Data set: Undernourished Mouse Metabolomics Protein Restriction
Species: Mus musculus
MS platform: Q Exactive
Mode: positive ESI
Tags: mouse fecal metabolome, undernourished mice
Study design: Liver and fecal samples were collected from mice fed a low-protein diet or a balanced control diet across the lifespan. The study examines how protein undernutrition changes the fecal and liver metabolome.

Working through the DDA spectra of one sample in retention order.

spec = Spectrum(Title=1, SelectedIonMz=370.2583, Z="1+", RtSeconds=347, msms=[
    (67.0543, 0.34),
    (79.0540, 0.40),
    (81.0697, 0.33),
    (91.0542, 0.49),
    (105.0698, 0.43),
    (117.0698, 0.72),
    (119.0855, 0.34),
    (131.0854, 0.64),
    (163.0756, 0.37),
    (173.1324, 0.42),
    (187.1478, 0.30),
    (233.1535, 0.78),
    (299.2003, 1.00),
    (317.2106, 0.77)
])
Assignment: Prostaglandin E2, CCCCCC(O)C=CC1C(O)CC(=O)C1CC=CCCCC(=O)O or a close isomer (C20H32O5, [M+NH4]+). Class: Fatty Acyls. Confidence 0.90.
Peaks:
  317.2106 C20H29O3+ loss of 2 H2O + NH3
  299.2003 C20H27O2+ loss of H9NO3
  187.1478 C14H19+
  173.1324 C13H17+
  163.0756 C10H11O2+
  131.0854 C10H11+
  119.0855 C9H11+
  117.0698 C9H9+
  105.0698 C8H9+
  91.0542 C7H7+
  81.0697 C6H9+
  79.0540 C6H7+
  67.0543 C5H7+
Chance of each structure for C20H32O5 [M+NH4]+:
  0.34 Prostaglandin E2, CCCCCC(O)C=CC1C(O)CC(=O)C1CC=CCCCC(=O)O
  0.06 PGI2, CCCCCC(O)C=CC1C(O)CC2OC(=CCCCC(=O)O)CC21
  0.06 CCCCCC=CCC(O)C=CC1C(=O)CC(O)C1CCCC(=O)O
  0.04 CCCCC(O)CC=CC1C(O)CC(=O)C1CC=CCCCC(=O)O
  0.03 CCCCCC(O)C=CC1C(O)CC2OCC(=CCCCC(=O)O)C21
  0.47 other

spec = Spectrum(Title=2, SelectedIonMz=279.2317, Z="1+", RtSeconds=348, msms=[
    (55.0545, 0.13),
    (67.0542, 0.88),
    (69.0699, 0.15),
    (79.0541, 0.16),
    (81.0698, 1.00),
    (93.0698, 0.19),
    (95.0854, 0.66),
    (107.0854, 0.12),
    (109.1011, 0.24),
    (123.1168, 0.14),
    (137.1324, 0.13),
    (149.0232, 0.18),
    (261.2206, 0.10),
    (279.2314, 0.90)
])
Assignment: Ion formula C18H31O2+; adduct and structure open. Class: Fatty Acyls. Confidence 1.00.
Peaks:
  279.2314 precursor
  261.2206 C18H29O+ loss of H2O
  137.1324 C10H17+
  123.1168 C9H15+
  109.1011 C8H13+
  107.0854 C8H11+
  95.0854 C7H11+
  93.0698 C7H9+
  81.0698 C6H9+
  79.0541 C6H7+
  69.0699 C5H9+
  67.0542 C5H7+
  55.0545 C4H7+

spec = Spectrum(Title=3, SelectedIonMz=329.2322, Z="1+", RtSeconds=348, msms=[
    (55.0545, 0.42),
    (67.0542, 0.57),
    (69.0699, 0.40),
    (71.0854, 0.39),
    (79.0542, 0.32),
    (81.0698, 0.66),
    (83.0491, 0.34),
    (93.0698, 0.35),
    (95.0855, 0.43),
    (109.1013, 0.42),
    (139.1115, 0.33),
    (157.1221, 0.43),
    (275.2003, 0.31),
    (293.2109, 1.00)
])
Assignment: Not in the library, but it fragments like FA 18:2;O offset by +31.9898 = +O2. (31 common, 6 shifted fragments) That gives C18H32O5 ([M+H]+). Treat the relationship as a lead only.
Peaks:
  293.2109 C18H29O3+ loss of 2 H2O
  275.2003 C18H27O2+ loss of 3 H2O
  139.1115 C9H15O+
  109.1013 C8H13+
  95.0855 C7H11+
  93.0698 C7H9+
  83.0491 C5H7O+
  81.0698 C6H9+
  79.0542 C6H7+
  71.0854 C5H11+
  69.0699 C5H9+
  67.0542 C5H7+
  55.0545 C4H7+

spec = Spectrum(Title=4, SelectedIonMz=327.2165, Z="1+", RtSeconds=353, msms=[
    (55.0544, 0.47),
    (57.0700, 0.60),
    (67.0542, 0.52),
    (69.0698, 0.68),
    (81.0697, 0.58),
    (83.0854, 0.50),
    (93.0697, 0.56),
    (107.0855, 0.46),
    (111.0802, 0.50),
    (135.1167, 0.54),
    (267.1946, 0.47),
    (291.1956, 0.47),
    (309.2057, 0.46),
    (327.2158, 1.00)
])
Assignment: Tentative composition C18H31O5+. Confidence 0.53.
Peaks:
  327.2158 precursor
  309.2057 C18H29O4+ loss of H2O
  291.1956 C18H27O3+ loss of 2 H2O
  267.1946 C16H27O3+ loss of C2H4O2
  135.1167 C10H15+
  111.0802 C7H11O+
  107.0855 C8H11+
  93.0697 C7H9+
  83.0854 C6H11+
  81.0697 C6H9+
  69.0698 C5H9+
  67.0542 C5H7+
  57.0700 C4H9+
  55.0544 C4H7+

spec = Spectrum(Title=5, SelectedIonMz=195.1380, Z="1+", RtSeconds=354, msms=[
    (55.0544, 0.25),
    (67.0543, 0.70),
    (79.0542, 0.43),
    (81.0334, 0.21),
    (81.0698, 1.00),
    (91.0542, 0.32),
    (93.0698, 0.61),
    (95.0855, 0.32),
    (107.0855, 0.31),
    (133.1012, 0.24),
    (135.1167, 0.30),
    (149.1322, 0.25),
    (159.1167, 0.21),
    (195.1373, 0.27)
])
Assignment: Ion formula C12H19O2+; adduct and structure open. Confidence 1.00.
Peaks:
  195.1373 precursor
  159.1167 C12H15+ loss of 2 H2O
  149.1322 C11H17+ loss of CH2O2
  135.1167 C10H15+ loss of C2H4O2
  133.1012 C10H13+ loss of C2H6O2
  107.0855 C8H11+ loss of C4H8O2
  95.0855 C7H11+
  93.0698 C7H9+
  91.0542 C7H7+
  81.0698 C6H9+
  81.0334 C5H5O+
  79.0542 C6H7+
  67.0543 C5H7+
  55.0544 C4H7+
